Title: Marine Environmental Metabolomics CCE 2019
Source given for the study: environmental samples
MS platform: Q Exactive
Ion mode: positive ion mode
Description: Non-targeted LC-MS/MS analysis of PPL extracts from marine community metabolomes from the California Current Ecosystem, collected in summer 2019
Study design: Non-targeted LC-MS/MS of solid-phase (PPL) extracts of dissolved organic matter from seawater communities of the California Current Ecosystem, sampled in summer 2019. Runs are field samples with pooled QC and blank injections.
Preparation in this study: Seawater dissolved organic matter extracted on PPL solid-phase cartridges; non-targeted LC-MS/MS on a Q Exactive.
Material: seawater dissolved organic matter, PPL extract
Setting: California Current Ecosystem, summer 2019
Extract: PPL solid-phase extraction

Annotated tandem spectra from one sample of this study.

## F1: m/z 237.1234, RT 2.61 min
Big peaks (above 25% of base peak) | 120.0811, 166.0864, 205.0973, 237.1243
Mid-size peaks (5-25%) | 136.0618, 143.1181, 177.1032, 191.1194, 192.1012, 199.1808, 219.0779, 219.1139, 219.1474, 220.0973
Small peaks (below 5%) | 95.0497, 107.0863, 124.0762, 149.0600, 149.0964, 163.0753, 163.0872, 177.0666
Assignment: Ion formula C12H17N2O3+; adduct and structure open.
Assigned peaks: m/z 237.1243 C12H17N2O3+ precursor; m/z 220.0973 C12H14NO3+; m/z 219.1139 C12H15N2O2+; m/z 205.0973 C11H13N2O2+; m/z 191.1194 C11H15N2O+; m/z 177.1032 C10H13N2O+; m/z 177.0666 C9H9N2O2+; m/z 166.0864 C9H12NO2+; m/z 149.0964 C10H13O+; m/z 149.0600 C9H9O2+; m/z 120.0811 C8H10N+; m/z 107.0863 C8H11+

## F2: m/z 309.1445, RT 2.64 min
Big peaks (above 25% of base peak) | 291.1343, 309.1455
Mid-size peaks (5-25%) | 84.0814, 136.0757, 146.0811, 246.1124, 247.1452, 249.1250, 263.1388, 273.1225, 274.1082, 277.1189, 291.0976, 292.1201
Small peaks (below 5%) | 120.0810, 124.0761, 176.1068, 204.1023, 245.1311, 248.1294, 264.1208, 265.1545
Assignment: Ion formula C15H21N2O5+; adduct and structure open.
Assigned peaks: m/z 309.1455 C15H21N2O5+ precursor; m/z 291.1343 C15H19N2O4+; m/z 277.1189 C14H17N2O4+; m/z 274.1082 C15H16NO4+; m/z 265.1545 C14H21N2O3+; m/z 263.1388 C14H19N2O3+; m/z 249.1250 C13H17N2O3+; m/z 248.1294 C14H18NO3+; m/z 247.1452 C14H19N2O2+; m/z 246.1124 C14H16NO3+; m/z 204.1023 C12H14NO2+; m/z 176.1068 C11H14NO+; m/z 146.0811 C6H12NO3+; m/z 136.0757 C8H10NO+; m/z 124.0761 C7H10NO+; m/z 120.0810 C8H10N+; m/z 84.0814 C5H10N+

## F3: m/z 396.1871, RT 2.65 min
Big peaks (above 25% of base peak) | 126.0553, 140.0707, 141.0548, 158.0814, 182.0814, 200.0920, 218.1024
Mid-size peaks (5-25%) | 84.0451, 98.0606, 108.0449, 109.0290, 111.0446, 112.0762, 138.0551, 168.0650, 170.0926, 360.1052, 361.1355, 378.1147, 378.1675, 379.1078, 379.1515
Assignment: Likely formula C16H29NO10 ([M+H]+, ion C16H30NO10+). Class: Organooxygen compounds.
Assigned peaks: m/z 218.1024 C9H16NO5+; m/z 200.0920 C9H14NO4+; m/z 182.0814 C9H12NO3+; m/z 168.0650 C8H10NO3+; m/z 158.0814 C7H12NO3+; m/z 141.0548 C7H9O3+; m/z 140.0707 C7H10NO2+; m/z 138.0551 C7H8NO2+; m/z 126.0553 C6H8NO2+; m/z 112.0762 C6H10NO+; m/z 111.0446 C6H7O2+; m/z 109.0290 C6H5O2+; m/z 108.0449 C6H6NO+; m/z 98.0606 C5H8NO+; m/z 84.0451 C4H6NO+

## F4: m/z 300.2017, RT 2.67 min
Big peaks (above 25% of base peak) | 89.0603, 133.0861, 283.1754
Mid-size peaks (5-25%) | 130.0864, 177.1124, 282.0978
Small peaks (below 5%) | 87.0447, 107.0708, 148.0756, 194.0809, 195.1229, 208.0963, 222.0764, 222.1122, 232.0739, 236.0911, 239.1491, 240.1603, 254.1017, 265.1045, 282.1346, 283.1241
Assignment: Hexaethylene glycol, OCCOCCOCCOCCOCCOCCO; C12H26O7, [M+NH4]+. No standard was run. Class: Organooxygen compounds.
Possible structures for C12H26O7 [M+NH4]+ (probability): Hexaethylene glycol, OCCOCCOCCOCCOCCOCCO, p=0.93; something else, p=0.07
Assigned peaks: m/z 283.1754 C12H27O7+; m/z 133.0861 C6H13O3+; m/z 89.0603 C4H9O2+

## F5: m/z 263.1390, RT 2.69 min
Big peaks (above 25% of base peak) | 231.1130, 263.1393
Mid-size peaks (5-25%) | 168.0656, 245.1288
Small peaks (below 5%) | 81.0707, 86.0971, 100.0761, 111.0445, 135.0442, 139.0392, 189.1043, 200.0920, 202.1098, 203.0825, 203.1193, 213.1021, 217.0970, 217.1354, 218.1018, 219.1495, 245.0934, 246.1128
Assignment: Ion formula C14H19N2O3+; adduct and structure open.
Assigned peaks: m/z 263.1393 C14H19N2O3+ precursor; m/z 246.1128 C14H16NO3+; m/z 245.1288 C14H17N2O2+; m/z 231.1130 C13H15N2O2+; m/z 219.1495 C13H19N2O+; m/z 217.0970 C12H13N2O2+; m/z 213.1021 C13H13N2O+; m/z 203.1193 C12H15N2O+; m/z 203.0825 C11H11N2O2+; m/z 168.0656 C8H10NO3+; m/z 139.0392 C7H7O3+; m/z 135.0442 C8H7O2+; m/z 111.0445 C6H7O2+; m/z 100.0761 C5H10NO+; m/z 86.0971 C5H12N+; m/z 81.0707 C6H9+

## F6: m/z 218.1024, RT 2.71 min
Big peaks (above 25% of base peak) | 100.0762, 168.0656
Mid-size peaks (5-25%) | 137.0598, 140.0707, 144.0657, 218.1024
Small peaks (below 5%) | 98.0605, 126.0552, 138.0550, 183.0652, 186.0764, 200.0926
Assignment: Ion formula C9H16NO5+; adduct and structure open. May be an in-source fragment of F3.
Assigned peaks: m/z 218.1024 C9H16NO5+ precursor; m/z 168.0656 C8H10NO3+; m/z 144.0657 C6H10NO3+; m/z 140.0707 C7H10NO2+; m/z 137.0598 C8H9O2+; m/z 100.0762 C5H10NO+

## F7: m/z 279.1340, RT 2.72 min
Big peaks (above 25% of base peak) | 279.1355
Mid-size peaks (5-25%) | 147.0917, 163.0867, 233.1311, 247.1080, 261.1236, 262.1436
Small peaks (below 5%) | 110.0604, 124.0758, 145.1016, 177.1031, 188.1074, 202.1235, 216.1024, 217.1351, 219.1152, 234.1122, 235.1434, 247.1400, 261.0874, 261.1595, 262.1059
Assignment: Ion formula C14H19N2O4+; adduct and structure open.
Assigned peaks: m/z 279.1355 C14H19N2O4+ precursor; m/z 261.1236 C14H17N2O3+; m/z 247.1080 C13H15N2O3+; m/z 234.1122 C13H16NO3+; m/z 217.1351 C13H17N2O+; m/z 216.1024 C13H14NO2+; m/z 202.1235 C13H16NO+; m/z 188.1074 C12H14NO+; m/z 177.1031 C10H13N2O+; m/z 163.0867 C9H11N2O+; m/z 147.0917 C9H11N2+; m/z 124.0758 C7H10NO+; m/z 110.0604 C6H8NO+

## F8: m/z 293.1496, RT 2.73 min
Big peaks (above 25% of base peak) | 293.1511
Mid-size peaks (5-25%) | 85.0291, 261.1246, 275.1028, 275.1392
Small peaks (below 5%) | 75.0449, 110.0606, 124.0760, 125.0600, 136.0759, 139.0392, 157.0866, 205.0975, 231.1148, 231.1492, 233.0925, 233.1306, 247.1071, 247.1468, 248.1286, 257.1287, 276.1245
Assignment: Ion formula C15H21N2O4+; adduct and structure open.
Assigned peaks: m/z 293.1511 C15H21N2O4+ precursor; m/z 276.1245 C15H18NO4+; m/z 275.1392 C15H19N2O3+; m/z 261.1246 C14H17N2O3+; m/z 257.1287 C15H17N2O2+; m/z 248.1286 C14H18NO3+; m/z 233.0925 C12H13N2O3+; m/z 231.1492 C14H19N2O+; m/z 205.0975 C11H13N2O2+; m/z 157.0866 C8H13O3+; m/z 139.0392 C7H7O3+; m/z 136.0759 C8H10NO+; m/z 125.0600 C7H9O2+; m/z 124.0760 C7H10NO+; m/z 110.0606 C6H8NO+; m/z 85.0291 C4H5O2+; m/z 75.0449 C3H7O2+
